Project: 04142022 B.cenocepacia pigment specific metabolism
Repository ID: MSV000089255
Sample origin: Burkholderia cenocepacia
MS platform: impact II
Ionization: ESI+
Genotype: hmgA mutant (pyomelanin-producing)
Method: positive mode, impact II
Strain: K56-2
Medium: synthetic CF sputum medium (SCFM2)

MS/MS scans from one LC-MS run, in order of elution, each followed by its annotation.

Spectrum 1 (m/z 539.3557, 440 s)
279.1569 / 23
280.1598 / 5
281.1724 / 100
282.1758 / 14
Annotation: Ion formula C28H52NaO8+; adduct and structure open.
Peak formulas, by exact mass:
  281.1724 C14H26NaO4+
  279.1569 C14H24NaO4+

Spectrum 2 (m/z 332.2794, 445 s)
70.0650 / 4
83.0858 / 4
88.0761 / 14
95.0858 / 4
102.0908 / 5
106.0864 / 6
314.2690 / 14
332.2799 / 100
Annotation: Likely formula C18H37NO4 ([M+H]+, ion C18H38NO4+).
Peak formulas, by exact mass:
  332.2799 C18H38NO4+ (precursor)
  314.2690 C18H36NO3+ loss of H2O
  106.0864 C4H12NO2+
  102.0908 C5H12NO+
  95.0858 C7H11+
  88.0761 C4H10NO+
  83.0858 C6H11+
  70.0650 C4H8N+
Chance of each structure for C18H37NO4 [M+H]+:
  7% O=C(CCCCCCCCCCCCCO)N(CCO)CCO (in silico)
  3% CCCCCCC(O)CCCCCCC(=O)N(CCO)CCO (in silico)
  90% not listed

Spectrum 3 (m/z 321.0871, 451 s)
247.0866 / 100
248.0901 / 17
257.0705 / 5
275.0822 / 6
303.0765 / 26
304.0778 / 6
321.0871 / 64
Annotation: Likely formula C18H12N2O4 ([M+H]+, ion C18H13N2O4+).
Peak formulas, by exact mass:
  321.0871 C18H13N2O4+ (precursor)
  303.0765 C18H11N2O3+ loss of H2O
  275.0822 C17H11N2O2+ loss of CH2O2
  257.0705 C17H9N2O+ loss of CH2O2 + H2O
  247.0866 C16H11N2O+ loss of C2H2O3

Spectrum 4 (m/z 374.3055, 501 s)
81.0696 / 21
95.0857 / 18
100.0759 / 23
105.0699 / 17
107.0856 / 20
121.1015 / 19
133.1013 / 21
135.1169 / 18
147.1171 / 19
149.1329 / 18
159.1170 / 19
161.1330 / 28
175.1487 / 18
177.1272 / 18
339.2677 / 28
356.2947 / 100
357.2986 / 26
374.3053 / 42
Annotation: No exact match. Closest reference: ChenoDeoxyCholic acid, CC(CCC(=O)O)C1CCC2C3C(O)CC4CC(O)CCC4(C)C3CCC12C ([M+H-H2O]+ 375.2894), shifted by -0.9840 (+HN -O). Ion formula C24H40NO2+. Probably O replaced by NH (such as acid to amide); the site is not known. Treat the relationship as a lead only.
Peak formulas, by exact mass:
  374.3053 C24H40NO2+ (precursor)
  356.2947 C24H38NO+ loss of H2O
  339.2677 C24H35O+ loss of H2O + NH3
  177.1272 C12H17O+
  175.1487 C13H19+
  161.1330 C12H17+
  159.1170 C12H15+
  149.1329 C11H17+
  147.1171 C11H15+
  135.1169 C10H15+
  133.1013 C10H13+
  121.1015 C9H13+
  107.0856 C8H11+
  105.0699 C8H9+
  100.0759 C5H10NO+
  95.0857 C7H11+
  81.0696 C6H9+

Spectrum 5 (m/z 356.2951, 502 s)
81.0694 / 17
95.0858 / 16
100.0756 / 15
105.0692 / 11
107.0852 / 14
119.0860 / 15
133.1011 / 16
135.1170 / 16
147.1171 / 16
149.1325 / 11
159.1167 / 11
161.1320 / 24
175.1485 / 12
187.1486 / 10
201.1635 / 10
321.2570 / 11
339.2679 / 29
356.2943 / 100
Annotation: Ion formula C24H38NO+; adduct and structure open. Class: Steroids and steroid derivatives.
Peak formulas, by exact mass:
  356.2943 C24H38NO+ (precursor)
  339.2679 C24H35O+ loss of NH3
  321.2570 C24H33+ loss of H2O + NH3
  201.1635 C15H21+
  187.1486 C14H19+
  175.1485 C13H19+
  161.1320 C12H17+
  159.1167 C12H15+
  149.1325 C11H17+
  147.1171 C11H15+
  135.1170 C10H15+
  133.1011 C10H13+
  119.0860 C9H11+
  107.0852 C8H11+
  105.0692 C8H9+
  100.0756 C5H10NO+
  95.0858 C7H11+
  81.0694 C6H9+

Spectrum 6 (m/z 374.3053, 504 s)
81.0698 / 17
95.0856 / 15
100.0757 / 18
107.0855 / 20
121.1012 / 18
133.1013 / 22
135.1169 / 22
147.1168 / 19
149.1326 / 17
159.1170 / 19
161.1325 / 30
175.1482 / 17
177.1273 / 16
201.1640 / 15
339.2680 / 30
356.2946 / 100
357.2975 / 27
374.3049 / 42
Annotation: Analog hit: ChenoDeoxyCholic acid | CC(CCC(=O)O)C1CCC2C3C(O)CC4CC(O)CCC4(C)C3CCC12C | [M+H-H2O]+ | delta -0.9840 | +HN -O. That gives C24H40NO2+. Reads as O replaced by NH (such as acid to amide). The scaffold is a hypothesis.
Peak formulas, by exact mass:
  374.3049 C24H40NO2+ (precursor)
  356.2946 C24H38NO+ loss of H2O
  339.2680 C24H35O+ loss of H2O + NH3
  201.1640 C15H21+
  177.1273 C12H17O+
  175.1482 C13H19+
  161.1325 C12H17+
  159.1170 C12H15+
  149.1326 C11H17+
  147.1168 C11H15+
  135.1169 C10H15+
  133.1013 C10H13+
  121.1012 C9H13+
  107.0855 C8H11+
  100.0757 C5H10NO+
  95.0856 C7H11+
  81.0698 C6H9+

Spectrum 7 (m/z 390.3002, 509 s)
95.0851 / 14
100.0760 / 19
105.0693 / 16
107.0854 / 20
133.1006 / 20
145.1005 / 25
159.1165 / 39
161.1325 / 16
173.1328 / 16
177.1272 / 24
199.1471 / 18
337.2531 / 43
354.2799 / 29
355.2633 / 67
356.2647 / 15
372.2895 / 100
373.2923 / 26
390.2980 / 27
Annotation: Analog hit: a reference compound | CC(CCC(=O)O)C1CCC2C3CC(=O)C4CC(O)CCC4(C)C3CCC12C | [M+H]+ | delta -0.9840 | +HN -O. That gives C24H39NO3 ([M+H]+). The formula is firmer than the structure.
Peak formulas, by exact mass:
  390.2980 C24H40NO3+ (precursor)
  372.2895 C24H38NO2+ loss of H2O
  355.2633 C24H35O2+ loss of H2O + NH3
  354.2799 C24H36NO+ loss of 2 H2O
  337.2531 C24H33O+ loss of 2 H2O + NH3
  199.1471 C15H19+
  177.1272 C12H17O+
  173.1328 C13H17+
  161.1325 C12H17+
  159.1165 C12H15+
  145.1005 C11H13+
  133.1006 C10H13+
  107.0854 C8H11+
  105.0693 C8H9+
  100.0760 C5H10NO+
  95.0851 C7H11+

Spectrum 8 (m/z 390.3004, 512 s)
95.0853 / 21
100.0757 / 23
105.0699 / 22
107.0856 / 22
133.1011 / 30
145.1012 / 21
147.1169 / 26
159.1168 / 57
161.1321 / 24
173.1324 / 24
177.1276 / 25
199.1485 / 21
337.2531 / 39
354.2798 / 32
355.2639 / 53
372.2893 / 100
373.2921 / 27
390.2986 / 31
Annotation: Ion formula C24H40NO3+; adduct and structure open. Class: Steroids and steroid derivatives.
Peak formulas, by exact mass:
  390.2986 C24H40NO3+ (precursor)
  372.2893 C24H38NO2+ loss of H2O
  355.2639 C24H35O2+ loss of H2O + NH3
  354.2798 C24H36NO+ loss of 2 H2O
  337.2531 C24H33O+ loss of 2 H2O + NH3
  199.1485 C15H19+
  177.1276 C12H17O+
  173.1324 C13H17+
  161.1321 C12H17+
  159.1168 C12H15+
  147.1169 C11H15+
  145.1012 C11H13+
  133.1011 C10H13+
  107.0856 C8H11+
  105.0699 C8H9+
  100.0757 C5H10NO+
  95.0853 C7H11+

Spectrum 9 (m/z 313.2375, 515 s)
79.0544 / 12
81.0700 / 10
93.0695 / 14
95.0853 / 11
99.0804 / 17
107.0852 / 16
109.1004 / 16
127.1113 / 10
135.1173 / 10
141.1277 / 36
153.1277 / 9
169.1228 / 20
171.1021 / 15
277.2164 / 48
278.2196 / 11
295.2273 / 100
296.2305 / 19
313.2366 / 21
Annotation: Ion formula C18H33O4+; adduct and structure open.
Peak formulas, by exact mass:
  313.2366 C18H33O4+ (precursor)
  295.2273 C18H31O3+ loss of H2O
  277.2164 C18H29O2+ loss of 2 H2O
  171.1021 C9H15O3+
  169.1228 C10H17O2+
  153.1277 C10H17O+
  141.1277 C9H17O+
  135.1173 C10H15+
  127.1113 C8H15O+
  109.1004 C8H13+
  107.0852 C8H11+
  99.0804 C6H11O+
  95.0853 C7H11+
  93.0695 C7H9+
  81.0700 C6H9+
  79.0544 C6H7+

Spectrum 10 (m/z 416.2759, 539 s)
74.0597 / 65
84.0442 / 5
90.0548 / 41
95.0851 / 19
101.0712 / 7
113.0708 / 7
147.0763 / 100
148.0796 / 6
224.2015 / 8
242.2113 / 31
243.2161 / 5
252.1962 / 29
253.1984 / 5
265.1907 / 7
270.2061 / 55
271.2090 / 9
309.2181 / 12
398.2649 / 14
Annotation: Likely formula C20H37N3O6 ([M+H]+, ion C20H38N3O6+). Class: Carboxylic acids and derivatives.
Peak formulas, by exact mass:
  398.2649 C20H36N3O5+ loss of H2O
  270.2061 C15H28NO3+
  265.1907 C15H25N2O2+
  252.1962 C15H26NO2+
  242.2113 C14H28NO2+
  224.2015 C14H26NO+
  147.0763 C5H11N2O3+
  113.0708 C5H9N2O+
  101.0712 C4H9N2O+
  95.0851 C7H11+
  90.0548 C3H8NO2+
  84.0442 C4H6NO+
  74.0597 C3H8NO+

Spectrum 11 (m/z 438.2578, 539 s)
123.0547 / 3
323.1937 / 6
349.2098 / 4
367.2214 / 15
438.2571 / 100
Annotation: Likely formula C20H37N3O6 ([M+Na]+, ion C20H37N3NaO6+).
Peak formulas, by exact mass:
  438.2571 C20H37N3NaO6+ (precursor)
  367.2214 C19H31N2O5+ loss of CH6NNaO
  349.2098 C17H30N2NaO4+ loss of C3H7NO2
  323.1937 C15H28N2NaO4+
  123.0547 C6H7N2O+

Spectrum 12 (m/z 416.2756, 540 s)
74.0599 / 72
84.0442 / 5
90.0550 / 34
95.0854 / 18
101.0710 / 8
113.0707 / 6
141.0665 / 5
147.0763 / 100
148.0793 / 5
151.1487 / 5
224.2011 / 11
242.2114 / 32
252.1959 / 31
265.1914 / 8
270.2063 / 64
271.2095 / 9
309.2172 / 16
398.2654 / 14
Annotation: Likely formula C20H37N3O6 ([M+H]+, ion C20H38N3O6+). Class: Carboxylic acids and derivatives.
Peak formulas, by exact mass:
  398.2654 C20H36N3O5+ loss of H2O
  309.2172 C17H29N2O3+
  270.2063 C15H28NO3+
  265.1914 C15H25N2O2+
  252.1959 C15H26NO2+
  242.2114 C14H28NO2+
  224.2011 C14H26NO+
  151.1487 C11H19+
  147.0763 C5H11N2O3+
  141.0665 C6H9N2O2+
  113.0707 C5H9N2O+
  101.0710 C4H9N2O+
  95.0854 C7H11+
  90.0550 C3H8NO2+
  84.0442 C4H6NO+
  74.0599 C3H8NO+
